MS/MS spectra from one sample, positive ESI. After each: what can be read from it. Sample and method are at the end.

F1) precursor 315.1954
93.0698 5 C7H9+
107.0856 4 C8H11+
119.0855 9 C9H11+
133.1016 9 C10H13+
145.1014 5 C11H13+
157.1013 7 C12H13+
159.1166 12 C12H15+
171.1171 5 C13H15+
183.1169 4 C14H15+
195.1169 8 C15H15+
209.1332 9 C16H17+
213.1272 4
237.1638 5 C18H21+
241.1223 4 C16H17O2+
251.1792 19 C19H23+
253.1948 6 C19H25+
255.1376 6 C17H19O2+
269.1897 10 C19H25O+
279.1736 6 C20H23O+
297.1516 4
297.1844 100 C20H25O2+
315.1953 51 precursor
Ion formula C20H27O3+; adduct and structure open. (p = 1.00). Eluted at 549 s.

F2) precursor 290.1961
81.0699 2
83.0494 3 C5H7O+
109.1011 8 C8H13+
111.0440 19 C6H7O2+
111.0804 4 C7H11O+
115.0389 3
121.1011 3 C9H13+
131.0857 2
135.1168 7 C10H15+
145.1011 5 C11H13+
147.1169 3 C11H15+
149.0963 3 C10H13O+
153.1274 16 C10H17O+
163.1118 27 C11H15O+
173.0961 7 C12H13O+
181.1223 38 C11H17O2+
191.1067 50 C12H15O2+
209.1172 25 C12H17O3+
227.1279 100 C12H19O4+
241.1433 46
Level 3: related to the [M+NH4]+ ion of 4-Oxododecanedioic acid, O=C(O)CCCCCCCC(=O)CCC(=O)O, with +C2H4 (+28.0313 Da). Formula C14H24O5, [M+NH4]+. The formula is firmer than the structure. Eluted at 550 s.

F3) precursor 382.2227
171.1380 13 C10H19O2+
173.1325 27 C13H17+
185.1324 25 C14H17+
187.1480 62 C14H19+
201.1273 12 C14H17O+
215.1801 16 C16H23+
225.1644 22 C17H21+
227.1801 17 C17H23+
241.1582 14 C17H21O+
243.1744 100 C17H23O+
259.1695 20 C17H23O2+
261.1851 14 C17H25O2+
275.2002 22 C18H27O2+
287.1639 37 C18H23O3+
289.1799 14 C18H25O3+
305.1743 22 C18H25O4+
315.1581 29 C19H23O4+
319.1898 20 C19H27O4+
333.1694 65 C19H25O5+
347.1862 18 C20H27O5+
351.1802 10 C19H27O6+
365.1965 22 C20H29O6+
C20H32NO6+; most likely C20H28O6 as [M+NH4]+. No structure assigned. (p = 0.99). Eluted at 550 s.

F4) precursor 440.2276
121.1011 34 C9H13+
181.0859 31 C10H13O3+
243.1380 39 C16H19O2+
253.1220 27
257.1534 35 C17H21O2+
271.1318 29
285.1482 43
289.1436 25 C17H21O4+
289.1798 32 C18H25O3+
303.1587 38 C18H23O4+
313.1418 34
317.1747 30 C19H25O4+
331.1537 44 C19H23O5+
335.1850 53 C19H27O5+
345.1691 53 C20H25O5+
359.1494 23 C20H23O6+
363.1795 46 C20H27O6+
373.1642 39 C21H25O6+
377.1959 28 C21H29O6+
391.1728 56
405.1874 42
423.2008 100 C22H31O8+
C22H34NO8+; most likely C22H30O8 as [M+NH4]+. No structure assigned. (p = 0.99). Eluted at 552 s.

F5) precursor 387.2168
109.0648 100 C7H9O+
123.0803 14 C8H11O+
131.0851 11 C10H11+
135.0804 10 C9H11O+
143.0856 11 C11H11+
145.1012 13 C11H13+
157.1006 10 C12H13+
171.1169 11 C13H15+
183.1167 12 C14H15+
199.1115 11 C14H15O+
213.1280 12 C15H17O+
225.1272 13 C16H17O+
239.1429 12 C17H19O+
241.1587 12 C17H21O+
253.1584 15 C18H21O+
267.1379 10 C18H19O2+
267.1733 18 C19H23O+
281.1888 15 C20H25O+
309.1838 21 C21H25O2+
327.1955 12 C21H27O3+
341.2108 27 C22H29O3+
369.2079 12
Ion formula C23H31O5+; adduct and structure open. (p = 1.00). Eluted at 555 s.

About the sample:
Source given for the study: environmental samples
Acquired on: Q Exactive
Extract: solid phase extraction (PPL), methanol
Material: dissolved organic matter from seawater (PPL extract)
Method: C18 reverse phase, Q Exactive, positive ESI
Study: Lab ETNP 2017 and 2018
Repository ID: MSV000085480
